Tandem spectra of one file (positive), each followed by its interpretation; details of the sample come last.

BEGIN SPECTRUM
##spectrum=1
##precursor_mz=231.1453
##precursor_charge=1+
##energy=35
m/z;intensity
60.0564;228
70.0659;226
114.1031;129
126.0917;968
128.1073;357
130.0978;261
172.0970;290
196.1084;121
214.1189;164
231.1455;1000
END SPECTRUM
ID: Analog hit: Octopine | CC(NC(CCCN=C(N)N)C(=O)O)C(=O)O | [M+H]+ | delta -15.9949 | -O. Ion C9H19N4O3+, neutral C9H18N4O3. Suggests one oxygen fewer (a deoxy form). The link is tentative. It comes off at 8.7 min.

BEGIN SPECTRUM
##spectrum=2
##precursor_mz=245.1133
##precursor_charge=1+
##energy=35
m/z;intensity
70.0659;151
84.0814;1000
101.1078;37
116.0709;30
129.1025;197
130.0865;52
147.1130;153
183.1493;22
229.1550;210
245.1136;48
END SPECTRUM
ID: Assigned ions: 147.1130 C6H15N2O2+, 129.1025 C6H13N2O+, 84.0814 C5H10N+. C10H17N2O5+; most likely C10H16N2O5 as [M+H]+. No structure assigned. Likely class: Carboxylic acids and derivatives. It comes off at 8.7 min.
Candidates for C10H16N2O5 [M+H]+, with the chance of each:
  6% Prolylglutamic acid, O=C(O)CCC(NC(=O)C1CCCN1)C(=O)O
  4% 6-amino-2-[[(Z)-3-carboxyprop-2-enoyl]amino]hexanoic acid, NCCCCC(NC(=O)C=CC(=O)O)C(=O)O
  90% something else

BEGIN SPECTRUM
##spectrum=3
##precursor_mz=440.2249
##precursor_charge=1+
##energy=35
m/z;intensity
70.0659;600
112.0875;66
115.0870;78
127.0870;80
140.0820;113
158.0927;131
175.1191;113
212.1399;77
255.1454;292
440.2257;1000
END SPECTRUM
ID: Main product ions: 255.1454 C11H19N4O3+, 175.1191 C6H15N4O2+, 158.0927 C6H12N3O2+, 70.0659 C4H8N+. C18H30N7O6+; most likely C18H29N7O6 as [M+H]+. No structure assigned. Likely class: Polypeptides. It comes off at 8.6 min.
Candidates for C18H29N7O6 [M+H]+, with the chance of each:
  11% N=C(N)NCCCC(NC(=O)C1CCCN1C(=O)CNC(=O)C1CCC(=O)N1)C(=O)O (in silico)
  89% something else

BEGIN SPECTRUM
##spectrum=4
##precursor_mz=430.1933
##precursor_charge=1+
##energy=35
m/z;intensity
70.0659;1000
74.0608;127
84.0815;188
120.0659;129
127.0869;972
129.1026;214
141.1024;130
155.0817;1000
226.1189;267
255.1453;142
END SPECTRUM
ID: Fragment formulas: 226.1189 C10H16N3O3+, 155.0817 C7H11N2O2+, 127.0869 C6H11N2O+, 70.0659 C4H8N+. C17H28N5O8+; most likely C17H27N5O8 as [M+H]+. No structure assigned. Likely class: Polypeptides. It comes off at 8.6 min.
Candidates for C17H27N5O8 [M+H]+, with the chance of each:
  22% CC(NC(=O)C1CCCN1C(=O)CN)C(=O)NCC(=O)NC(CCC(=O)O)C(=O)O (in silico)
  78% something else

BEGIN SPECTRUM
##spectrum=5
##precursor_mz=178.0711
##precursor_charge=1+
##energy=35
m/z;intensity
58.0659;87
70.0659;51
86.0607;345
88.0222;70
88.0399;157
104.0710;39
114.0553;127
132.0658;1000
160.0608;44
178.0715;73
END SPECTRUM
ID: Main product ions: 132.0658 C5H10NO3+, 114.0553 C5H8NO2+, 88.0399 C3H6NO2+, 86.0607 C4H8NO+. C6H12NO5+; most likely C6H11NO5 as [M+H]+. No structure assigned. It comes off at 8.4 min.
Candidates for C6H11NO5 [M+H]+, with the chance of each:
  35% 2-(carboxymethylamino)-3-hydroxybutanoic acid, CC(O)C(NCC(=O)O)C(=O)O
  6% CNC(CC(O)C(=O)O)C(=O)O (in silico)
  59% something else

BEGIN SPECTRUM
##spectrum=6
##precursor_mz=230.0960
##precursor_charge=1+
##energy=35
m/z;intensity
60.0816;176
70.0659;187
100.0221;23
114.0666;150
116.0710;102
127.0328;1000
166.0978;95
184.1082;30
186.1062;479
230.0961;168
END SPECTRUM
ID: Fragments: 186.1062 C8H16N3S+, 127.0328 C5H7N2S+, 100.0221 C4H6NS+, 60.0816 C3H10N+. Level 3: C9H15N3O2S | [M+H]+ | Ergothioneine or isomer | [O-]C(=O)C(Cc1c[nH]c(=S)[nH]1)[N+](C)(C)C. Compound class: Carboxylic acids and derivatives. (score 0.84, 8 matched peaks). It comes off at 9.2 min.

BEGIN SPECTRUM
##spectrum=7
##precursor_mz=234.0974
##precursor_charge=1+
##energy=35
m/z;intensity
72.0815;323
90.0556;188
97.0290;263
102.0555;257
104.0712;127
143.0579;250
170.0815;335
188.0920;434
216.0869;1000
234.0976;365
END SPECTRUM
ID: Main product ions: 216.0869 C9H14NO5+, 188.0920 C8H14NO4+, 170.0815 C8H12NO3+. Composition C9H16NO6+; not identified further. It comes off at 8.5 min.

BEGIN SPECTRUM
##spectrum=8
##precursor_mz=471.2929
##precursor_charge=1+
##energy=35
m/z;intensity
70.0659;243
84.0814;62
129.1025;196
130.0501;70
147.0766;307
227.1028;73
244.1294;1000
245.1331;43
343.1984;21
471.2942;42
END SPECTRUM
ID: Peaks explained: 244.1294 C10H18N3O4+, 227.1028 C10H15N2O4+, 147.0766 C5H11N2O3+, 130.0501 C5H8NO3+, 129.1025 C6H13N2O+, 70.0659 C4H8N+. Composition C21H39N6O6+; not identified further. It comes off at 8.4 min.

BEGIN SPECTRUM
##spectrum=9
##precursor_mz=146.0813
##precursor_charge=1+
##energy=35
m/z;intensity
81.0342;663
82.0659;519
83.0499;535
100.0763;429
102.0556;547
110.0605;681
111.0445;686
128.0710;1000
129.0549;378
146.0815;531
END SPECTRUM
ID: Fragment formulas: 128.0710 C6H10NO2+, 111.0445 C6H7O2+. Composition C6H12NO3+; not identified further. It comes off at 8.8 min.

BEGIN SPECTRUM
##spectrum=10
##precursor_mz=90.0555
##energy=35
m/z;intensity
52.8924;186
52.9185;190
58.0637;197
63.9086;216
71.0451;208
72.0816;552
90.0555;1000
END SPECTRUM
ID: No confident match or formula. It comes off at 9.0 min.

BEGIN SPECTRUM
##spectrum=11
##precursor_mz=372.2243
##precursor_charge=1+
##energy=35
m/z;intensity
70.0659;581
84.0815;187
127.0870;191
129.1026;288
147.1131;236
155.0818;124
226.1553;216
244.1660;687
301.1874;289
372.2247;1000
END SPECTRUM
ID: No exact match. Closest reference: alanylprolyllysine, CC(N)C(=O)N1CCCC1C(=O)NC(CCCCN)C(=O)O ([M+H]+ 315.2027), shifted by +57.0215 (+C2H3NO). Formula C16H29N5O5, [M+H]+. Treat the relationship as a lead only. It comes off at 8.8 min.

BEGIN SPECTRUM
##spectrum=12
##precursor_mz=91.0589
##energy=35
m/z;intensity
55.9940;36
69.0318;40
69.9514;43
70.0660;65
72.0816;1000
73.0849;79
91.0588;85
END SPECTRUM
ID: Unassigned. It comes off at 8.9 min.

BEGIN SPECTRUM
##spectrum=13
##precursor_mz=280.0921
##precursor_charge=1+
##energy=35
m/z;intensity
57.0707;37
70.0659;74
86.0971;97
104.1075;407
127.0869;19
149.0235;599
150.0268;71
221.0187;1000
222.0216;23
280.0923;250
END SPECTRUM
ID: Main product ions: 221.0187 C5H11NaO6P+, 104.1075 C5H14NO+, 86.0971 C5H12N+. C8H20NO6P, seen as [M+Na]+; assigned to Glycero-3-phosphocholine, C[N+](C)(C)CCOP(=O)([O-])OCC(O)CO. Likely class: Glycerophospholipids. It comes off at 8.9 min.
Candidates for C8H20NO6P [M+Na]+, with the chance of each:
  90% Glycero-3-phosphocholine, C[N+](C)(C)CCOP(=O)([O-])OCC(O)CO
  4% beta-glycerylphosphocholine, C[N+](C)(C)CCOP(=O)([O-])OC(CO)CO
  6% something else

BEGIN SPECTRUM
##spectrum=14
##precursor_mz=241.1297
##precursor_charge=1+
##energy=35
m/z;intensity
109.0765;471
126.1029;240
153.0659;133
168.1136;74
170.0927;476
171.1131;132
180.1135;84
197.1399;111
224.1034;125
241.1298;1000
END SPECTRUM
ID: Fragments: 170.0927 C7H12N3O2+, 126.1029 C6H12N3+, 109.0765 C6H9N2+. Anserine, C10H16N4O3, [M+H]+, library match (level 2). SMILES O=C(O)C(Cc1cncn1C)N=C(O)CCN. It comes off at 8.5 min.

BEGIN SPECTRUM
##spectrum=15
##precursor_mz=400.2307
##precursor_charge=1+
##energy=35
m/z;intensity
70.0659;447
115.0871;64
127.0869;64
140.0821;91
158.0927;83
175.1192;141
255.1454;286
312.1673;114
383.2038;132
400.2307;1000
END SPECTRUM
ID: Peaks explained: 255.1454 C11H19N4O3+, 175.1192 C6H15N4O2+, 70.0659 C4H8N+. C16H30N7O5+; most likely C16H29N7O5 as [M+H]+. No structure assigned. Likely class: Polypeptides. It comes off at 8.9 min.

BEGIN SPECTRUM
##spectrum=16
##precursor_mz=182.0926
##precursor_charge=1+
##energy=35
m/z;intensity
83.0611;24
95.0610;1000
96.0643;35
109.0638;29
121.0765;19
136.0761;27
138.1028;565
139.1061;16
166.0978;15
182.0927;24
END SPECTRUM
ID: Main product ions: 138.1028 C7H12N3+, 95.0610 C5H7N2+. Composition C8H12N3O2+; not identified further. It comes off at 9.0 min.

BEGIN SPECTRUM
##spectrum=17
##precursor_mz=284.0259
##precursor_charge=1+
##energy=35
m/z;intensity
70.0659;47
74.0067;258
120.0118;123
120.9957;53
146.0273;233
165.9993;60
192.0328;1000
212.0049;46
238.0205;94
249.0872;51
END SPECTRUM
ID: Fragment formulas: 192.0328 C6H10NO4S+, 146.0273 C5H8NO2S+, 120.0118 C3H6NO2S+, 74.0067 C2H4NS+. C8H14NO6S2+; most likely C8H13NO6S2 as [M+H]+. No structure assigned. Likely class: Carboxylic acids and derivatives. It comes off at 8.6 min.
Candidates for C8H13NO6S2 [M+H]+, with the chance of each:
  12% CC(O)C(=O)NC(CSSCC(=O)O)C(=O)O (in silico)
  88% something else

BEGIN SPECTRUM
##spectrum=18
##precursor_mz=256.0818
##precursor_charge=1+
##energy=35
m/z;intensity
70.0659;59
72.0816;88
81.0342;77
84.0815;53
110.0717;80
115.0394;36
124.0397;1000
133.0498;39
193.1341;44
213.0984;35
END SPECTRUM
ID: Fragment formulas: 124.0397 C6H6NO2+, 72.0816 C4H10N+. Composition C11H14NO6+; not identified further. It comes off at 8.2 min.
Candidates, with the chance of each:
  30% ribosylnicotinic acid, O=C([O-])c1ccc[n+](C2OC(CO)C(O)C2O)c1 as [M]+
  4% O=C([O-])c1ccc[n+](C2OCC(O)C(O)C2O)c1 as [M+H]+
  66% something else

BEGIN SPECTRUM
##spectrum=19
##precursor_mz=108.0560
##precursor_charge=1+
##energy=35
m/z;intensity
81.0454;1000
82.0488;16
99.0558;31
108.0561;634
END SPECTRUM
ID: C5H6N3+; most likely C5H5N3 as [M+H]+. No structure assigned. It comes off at 8.9 min.
Candidates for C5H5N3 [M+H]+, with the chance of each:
  12% 2-(1H-imidazol-5-yl)acetonitrile, N#CCc1cnc[nH]1
  5% 2-(1H-pyrazol-5-yl)acetonitrile, N#CCc1ccn[nH]1
  83% something else

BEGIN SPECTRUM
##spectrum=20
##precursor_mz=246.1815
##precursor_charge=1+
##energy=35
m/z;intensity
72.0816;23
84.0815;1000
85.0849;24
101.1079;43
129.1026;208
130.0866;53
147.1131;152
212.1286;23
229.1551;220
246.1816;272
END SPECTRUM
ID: Assigned ions: 229.1551 C11H21N2O3+, 147.1131 C6H15N2O2+, 130.0866 C6H12NO2+, 129.1026 C6H13N2O+, 101.1079 C5H13N2+, 84.0815 C5H10N+. C11H24N3O3+; most likely C11H23N3O3 as [M+H]+. No structure assigned. Likely class: Carboxylic acids and derivatives. It comes off at 8.6 min.
Candidates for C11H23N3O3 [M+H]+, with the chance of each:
  30% Lysylvaline, CC(C)C(NC(=O)C(N)CCCCN)C(=O)O
  5% Valyllysine, CC(C)C(N)C(=O)NC(CCCCN)C(=O)O
  65% something else

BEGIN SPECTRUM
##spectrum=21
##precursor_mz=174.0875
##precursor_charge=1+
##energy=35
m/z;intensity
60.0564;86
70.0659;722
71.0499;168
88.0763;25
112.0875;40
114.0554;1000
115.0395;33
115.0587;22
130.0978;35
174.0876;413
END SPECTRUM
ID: Fragments: 114.0554 C5H8NO2+, 71.0499 C4H7O+, 70.0659 C4H8N+. C6H12N3O3+; most likely C6H11N3O3 as [M+H]+. No structure assigned. Likely class: Carboxylic acids and derivatives. It comes off at 8.9 min.
Candidates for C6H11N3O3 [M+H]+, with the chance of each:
  54% 2-oxoarginine, N=C(N)NCCCC(=O)C(=O)O
  46% something else

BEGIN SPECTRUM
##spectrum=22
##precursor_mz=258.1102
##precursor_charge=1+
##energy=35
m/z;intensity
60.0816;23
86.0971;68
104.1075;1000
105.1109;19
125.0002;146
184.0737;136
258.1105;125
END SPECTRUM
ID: Peaks explained: 125.0002 C2H6O4P+, 104.1075 C5H14NO+. [M]+, C8H21NO6P, C[N+](C)(C)CCOP(=O)(O)OCC(O)CO, Glycero-3-phosphocholine [level 2]. Compound class: Lipids and lipid-like molecules > Glycerophospholipids. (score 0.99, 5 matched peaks). It comes off at 8.9 min.

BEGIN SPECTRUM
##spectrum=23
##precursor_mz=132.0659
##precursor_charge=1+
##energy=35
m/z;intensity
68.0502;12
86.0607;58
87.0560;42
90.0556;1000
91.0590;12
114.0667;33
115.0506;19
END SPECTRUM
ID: Main product ions: 90.0556 C3H8NO2+, 86.0607 C4H8NO+. C5H10NO3+; most likely C5H9NO3 as [M+H]+. No structure assigned. Likely class: Carboxylic acids and derivatives. It comes off at 9.3 min.
Candidates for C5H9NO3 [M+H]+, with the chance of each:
  28% N-acetylalanine, CC(=O)NC(C)C(=O)O
  72% something else

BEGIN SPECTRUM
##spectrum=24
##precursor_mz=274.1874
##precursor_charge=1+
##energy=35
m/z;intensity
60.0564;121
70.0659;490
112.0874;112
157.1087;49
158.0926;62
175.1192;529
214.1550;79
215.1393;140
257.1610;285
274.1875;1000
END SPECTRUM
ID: Assigned ions: 257.1610 C11H21N4O3+, 215.1393 C10H19N2O3+, 175.1192 C6H15N4O2+, 70.0659 C4H8N+. C11H24N5O3+; most likely C11H23N5O3 as [M+H]+. No structure assigned. Likely class: Carboxylic acids and derivatives. It comes off at 8.7 min.
Candidates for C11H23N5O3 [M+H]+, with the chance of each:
  20% Arg-Val, CC(C)C(NC(=O)C(N)CCCNC(=N)N)C(=O)O
  80% something else

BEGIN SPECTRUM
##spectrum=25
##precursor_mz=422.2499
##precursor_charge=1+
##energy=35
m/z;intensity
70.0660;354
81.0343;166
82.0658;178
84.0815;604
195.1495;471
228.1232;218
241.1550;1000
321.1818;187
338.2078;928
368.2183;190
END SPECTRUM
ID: Assigned ions: 338.2078 C17H28N3O4+, 241.1550 C12H21N2O3+. C18H36N3O8+; most likely C18H35N3O8 as [M+H]+. No structure assigned. Likely class: Carboxylic acids and derivatives. It comes off at 8.5 min.

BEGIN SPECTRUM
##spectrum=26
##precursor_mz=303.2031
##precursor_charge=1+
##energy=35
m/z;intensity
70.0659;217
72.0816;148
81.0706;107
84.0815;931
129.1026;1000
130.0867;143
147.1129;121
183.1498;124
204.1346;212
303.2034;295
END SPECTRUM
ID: Assigned ions: 129.1026 C6H13N2O+, 84.0815 C5H10N+, 70.0659 C4H8N+. C13H27N4O4+; most likely C13H26N4O4 as [M+H]+. No structure assigned. It comes off at 8.2 min.

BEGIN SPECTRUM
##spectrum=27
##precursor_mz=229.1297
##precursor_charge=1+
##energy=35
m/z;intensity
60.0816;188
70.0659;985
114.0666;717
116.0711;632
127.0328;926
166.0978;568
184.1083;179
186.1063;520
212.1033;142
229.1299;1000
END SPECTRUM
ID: Assigned ions: 116.0711 C5H10NO2+, 114.0666 C4H8N3O+, 70.0659 C4H8N+. Composition C9H17N4O3+; not identified further. Likely class: Carboxylic acids and derivatives. It comes off at 9.2 min.

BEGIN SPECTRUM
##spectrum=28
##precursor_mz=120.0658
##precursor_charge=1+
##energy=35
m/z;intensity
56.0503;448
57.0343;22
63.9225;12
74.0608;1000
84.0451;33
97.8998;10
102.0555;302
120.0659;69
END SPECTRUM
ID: Fragments: 102.0555 C4H8NO2+, 74.0608 C3H8NO+, 56.0503 C3H6N+. Composition C4H10NO3+; not identified further. Likely class: Carboxylic acids and derivatives. It comes off at 8.5 min.

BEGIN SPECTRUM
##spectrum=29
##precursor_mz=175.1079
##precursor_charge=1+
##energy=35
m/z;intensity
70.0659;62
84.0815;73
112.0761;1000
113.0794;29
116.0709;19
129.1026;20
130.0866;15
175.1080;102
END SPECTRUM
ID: Fragment formulas: 112.0761 C6H10NO+, 84.0815 C5H10N+. C7H15N2O3+; most likely C7H14N2O3 as [M+H]+. No structure assigned. Likely class: Carboxylic acids and derivatives. It comes off at 8.2 min.
Candidates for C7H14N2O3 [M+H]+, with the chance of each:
  12% N-epsilon-Formyl-L-lysine, NC(CCCCNC=O)C(=O)O
  88% something else

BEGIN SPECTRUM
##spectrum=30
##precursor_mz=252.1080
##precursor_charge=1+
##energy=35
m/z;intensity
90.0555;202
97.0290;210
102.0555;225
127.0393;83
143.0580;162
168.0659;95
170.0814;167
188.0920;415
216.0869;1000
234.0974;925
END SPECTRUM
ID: Main product ions: 234.0974 C9H16NO6+, 216.0869 C9H14NO5+, 188.0920 C8H14NO4+. C9H18NO7+; most likely C9H17NO7 as [M+H]+. No structure assigned. Likely class: Carboxylic acids and derivatives. It comes off at 8.5 min.
Candidates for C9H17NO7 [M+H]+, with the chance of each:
  17% N-(1-Deoxy-1-fructosyl)alanine, CC(NCC1(O)OC(CO)C(O)C1O)C(=O)O
  11% N-(1-deoxy-fructopyranos-1-yl)-alanine betaine, CC(NCC1(O)OCC(O)C(O)C1O)C(=O)O
  6% CC(NCC(=O)C(O)C(O)C(O)CO)C(=O)O
  4% CC(NC(C=O)C(O)C(O)C(O)CO)C(=O)O
  4% CC(NC1(CO)OCC(O)C(O)C1O)C(=O)O
  58% something else

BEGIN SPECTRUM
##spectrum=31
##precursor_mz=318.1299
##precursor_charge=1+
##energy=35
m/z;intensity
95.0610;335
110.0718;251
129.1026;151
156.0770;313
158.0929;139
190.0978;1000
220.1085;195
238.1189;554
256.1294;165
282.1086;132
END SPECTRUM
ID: Fragments: 238.1189 C11H16N3O3+, 190.0978 C10H12N3O+. C12H20N3O7+; most likely C12H19N3O7 as [M+H]+. No structure assigned. It comes off at 8.4 min.
Candidates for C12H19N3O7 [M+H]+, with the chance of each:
  20% <small>D</small>-Fructose-<small>L</small>-histidine, O=C(O)C(Cc1cnc[nH]1)NCC(=O)C(O)C(O)C(O)CO
  12% N-(1-Deoxy-1-fructosyl)histidine, O=C(O)C(Cc1c[nH]cn1)NCC1(O)OC(CO)C(O)C1O
  5% O=C(O)C(Cc1cnc[nH]1)NCC1(O)OCC(O)C(O)C1O
  63% something else

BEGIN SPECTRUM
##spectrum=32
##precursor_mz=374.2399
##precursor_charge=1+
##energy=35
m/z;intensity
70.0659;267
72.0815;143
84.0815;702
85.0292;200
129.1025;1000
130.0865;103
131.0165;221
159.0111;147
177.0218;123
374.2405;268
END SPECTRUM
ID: Fragments: 130.0865 C6H12NO2+, 129.1025 C6H13N2O+, 85.0292 C4H5O2+, 84.0815 C5H10N+, 72.0815 C4H10N+, 70.0659 C4H8N+. C16H32N5O5+; most likely C16H31N5O5 as [M+H]+. No structure assigned. Likely class: Polypeptides. It comes off at 8.5 min.

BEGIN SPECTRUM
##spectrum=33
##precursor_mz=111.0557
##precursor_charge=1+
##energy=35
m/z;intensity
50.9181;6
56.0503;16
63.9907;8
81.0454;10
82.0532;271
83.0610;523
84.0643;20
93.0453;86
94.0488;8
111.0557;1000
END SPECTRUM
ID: Composition C5H7N2O+; not identified further. Likely class: Azoles. It comes off at 9.0 min.

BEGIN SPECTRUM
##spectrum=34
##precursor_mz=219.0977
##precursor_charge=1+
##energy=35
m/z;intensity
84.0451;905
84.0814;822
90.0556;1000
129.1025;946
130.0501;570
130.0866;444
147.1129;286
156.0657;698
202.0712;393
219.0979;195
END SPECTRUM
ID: Main product ions: 156.0657 C7H10NO3+, 130.0501 C5H8NO3+, 129.1025 C6H13N2O+, 90.0556 C3H8NO2+, 84.0814 C5H10N+, 84.0451 C4H6NO+. Composition C8H15N2O5+; not identified further. Likely class: Carboxylic acids and derivatives. It comes off at 8.9 min.

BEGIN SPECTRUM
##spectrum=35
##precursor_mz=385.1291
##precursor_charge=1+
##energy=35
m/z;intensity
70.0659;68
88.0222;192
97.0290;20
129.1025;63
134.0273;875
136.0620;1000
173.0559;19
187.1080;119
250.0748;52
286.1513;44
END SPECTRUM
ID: Assigned ions: 136.0620 C5H6N5+, 134.0273 C4H8NO2S+, 88.0222 C3H6NS+. Putatively S-adenosylhomocysteine (C14H20N6O5S, [M+H]+): C1(n2cnc3c(N)ncnc32)OC(CSCCC(N)C(=O)O)C(O)C1O. Class: 5-deoxyribonucleosides. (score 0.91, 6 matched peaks). It comes off at 8.2 min.

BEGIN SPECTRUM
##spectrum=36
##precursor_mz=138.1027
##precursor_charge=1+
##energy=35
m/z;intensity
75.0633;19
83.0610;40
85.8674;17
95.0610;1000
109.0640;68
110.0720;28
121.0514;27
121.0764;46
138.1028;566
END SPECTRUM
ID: Peaks explained: 121.0764 C7H9N2+, 95.0610 C5H7N2+, 83.0610 C4H7N2+. Composition C7H12N3+; not identified further. It comes off at 9.2 min.

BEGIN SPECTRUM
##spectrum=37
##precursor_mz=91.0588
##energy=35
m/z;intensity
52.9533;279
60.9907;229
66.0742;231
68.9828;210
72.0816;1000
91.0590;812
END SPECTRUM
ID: No confident match or formula. It comes off at 9.3 min.

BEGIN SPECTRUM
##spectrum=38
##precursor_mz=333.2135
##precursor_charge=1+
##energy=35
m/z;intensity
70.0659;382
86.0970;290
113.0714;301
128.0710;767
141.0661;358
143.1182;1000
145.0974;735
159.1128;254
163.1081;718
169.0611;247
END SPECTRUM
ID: Fragment formulas: 145.0974 C6H13N2O2+, 143.1182 C7H15N2O+, 128.0710 C6H10NO2+. C14H29N4O5+; most likely C14H28N4O5 as [M+H]+. No structure assigned. It comes off at 8.3 min.

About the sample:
Species: Bacteroides fragilis
Instrument: Thermo Q-Exactive HF
Run details: strain: ATCC 25285; method: HILIC-HRMS; material: microbial cells; time: 24 h; treatment: 13C-labelled inulin tracer
Study: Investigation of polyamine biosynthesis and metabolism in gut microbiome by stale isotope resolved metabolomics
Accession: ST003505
